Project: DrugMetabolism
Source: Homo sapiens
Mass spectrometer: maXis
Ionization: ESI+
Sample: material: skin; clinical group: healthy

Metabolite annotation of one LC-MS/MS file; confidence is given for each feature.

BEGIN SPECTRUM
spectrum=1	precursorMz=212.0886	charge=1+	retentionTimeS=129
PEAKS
212.088; 0.25 = precursor
194.093; 0.05
192.057; 0.06
191.072; 0.05
162.003; 0.04
151.069; 0.07
149.058; 1.00 = C7H10NaO2+ (CH5NO2 lost)
139.036; 0.05 = C5H8NaO3+ (C3H7NO lost)
123.040; 0.05 = C5H8NaO2+ (C3H7NO2 lost)
113.019; 0.06 = C3H6NaO3+ (C5H9NO lost)
106.030; 0.06
105.029; 0.16
81.031; 0.05
79.049; 0.04
END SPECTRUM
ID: C8H15NNaO4+; most likely C8H15NO4 as [M+Na]+. No structure assigned. Another ion of the same compound would help confirm this. Confidence 0.91.

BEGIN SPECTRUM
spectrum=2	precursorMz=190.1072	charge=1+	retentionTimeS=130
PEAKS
190.110; 0.30
186.112; 0.10
180.070; 0.11
164.987; 0.11
155.069; 0.09 = C8H11O3+ (H2O + NH3 lost)
144.100; 1.00 = C7H14NO2+ (CH2O2 lost)
139.048; 0.12
137.072; 0.10
135.083; 0.10
129.955; 0.08
119.908; 0.07
118.081; 0.18
112.977; 0.08
105.034; 0.08 = C7H5O+ (CH11NO3 lost)
END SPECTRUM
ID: Composition C8H16NO4+; not identified further. Class: Carboxylic acids and derivatives. Confidence 0.97.

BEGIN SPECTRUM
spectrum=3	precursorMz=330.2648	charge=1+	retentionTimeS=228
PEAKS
330.264; 1.00 = precursor
295.226; 0.01
293.206; 0.01
271.246; 0.08
270.243; 0.59 = C16H32NO2+ (C2H4O2 lost)
269.138; 0.01
165.058; 0.02
149.058; 0.07 = C9H9O2+
117.071; 0.01
116.067; 0.08
105.030; 0.01
END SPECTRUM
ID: Composition C18H36NO4+; not identified further. Confidence 1.00.
Possible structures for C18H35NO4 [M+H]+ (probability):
3-[2-carboxyethyl(dodecyl)amino]propanoic acid, CCCCCCCCCCCCN(CCC(=O)O)CCC(=O)O: 0.18
something else: 0.82

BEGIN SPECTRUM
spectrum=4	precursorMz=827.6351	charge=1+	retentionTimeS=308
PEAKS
824.580; 0.03
823.576; 0.05
416.329; 0.03
415.325; 0.26
414.322; 1.00
267.269; 0.03
148.059; 0.24 = C5H10NO4+
130.048; 0.15 = C5H8NO3+
END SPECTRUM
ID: Composition C46H87N2O10+; not identified further. Class: Carboxylic acids and derivatives. Confidence 0.98.

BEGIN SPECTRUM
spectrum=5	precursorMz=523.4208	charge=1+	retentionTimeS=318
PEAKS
523.419; 0.74 = precursor
521.345; 0.11
330.309; 0.10
329.307; 0.14 = C20H41O3+
327.202; 0.51 = C14H31O8+
285.284; 0.19
221.140; 0.12
197.224; 0.14 = C14H29+
177.110; 0.58
141.161; 0.09
134.089; 0.10
133.084; 1.00
127.145; 0.12
89.056; 0.80
END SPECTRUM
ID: C28H59O8+; most likely C28H58O8 as [M+H]+. No structure assigned. Confidence 0.93.
Possible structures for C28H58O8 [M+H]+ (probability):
CCCCCCCCCCCCCCOCCOCCOCCOCCOCCOCCOCCO: 0.45
something else: 0.55

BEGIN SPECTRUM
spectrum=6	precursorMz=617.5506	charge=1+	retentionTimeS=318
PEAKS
617.550; 1.00 = precursor
615.450; 0.02
614.429; 0.01
572.513; 0.05
571.509; 0.13 = C38H67O3+ (C2H6O lost)
558.024; 0.01
553.495; 0.03 = C38H65O2+ (C2H8O2 lost)
540.009; 0.04
525.468; 0.03
473.403; 0.02
459.423; 0.03
447.421; 0.02 = C30H55O2+
445.403; 0.02 = C30H53O2+
433.407; 0.02
END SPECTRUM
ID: Composition C40H73O4+; not identified further. Confidence 0.94.

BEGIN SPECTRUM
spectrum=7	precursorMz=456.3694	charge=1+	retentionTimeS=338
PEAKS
456.369; 0.61 = precursor
438.356; 0.06 = C26H48NO4+ (H2O lost)
415.324; 0.10
414.323; 0.52 = C23H44NO5+ (C3H6 lost)
396.308; 0.07 = C23H42NO4+ (C3H8O lost)
267.268; 0.14 = C18H35O+
190.107; 0.61 = C8H16NO4+
172.097; 0.09 = C8H14NO3+
148.058; 0.73 = C5H10NO4+
144.100; 0.08 = C7H14NO2+
131.051; 0.08
130.048; 1.00 = C5H8NO3+
102.052; 0.10
84.040; 0.09
END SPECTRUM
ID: C26H50NO5+; most likely C26H49NO5 as [M+H]+. No structure assigned. Confidence 1.00.
Possible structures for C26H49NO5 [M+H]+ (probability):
CCCCCCCCCCCCCCCCCC(=O)NC(CCC(=O)O)C(=O)OC(C)C (in silico): 0.12
CCCCCCCCCCCCCCCCCC(=O)NC(CCC(=O)OC(C)C)C(=O)O (in silico): 0.06
something else: 0.82

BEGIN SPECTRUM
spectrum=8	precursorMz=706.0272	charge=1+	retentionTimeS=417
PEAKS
366.136; 0.14
365.139; 1.00
291.216; 0.15
283.259; 0.15
233.172; 0.21
175.133; 0.58
174.147; 0.14
173.153; 0.26 = C10H21O2+
166.126; 0.18
137.105; 0.26 = C8H13N2+
117.088; 0.74
115.108; 0.49
115.073; 0.25
99.077; 0.14
END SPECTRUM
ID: Best formula C20H22BrF2N5O16 as [M+H]+; not identified further.
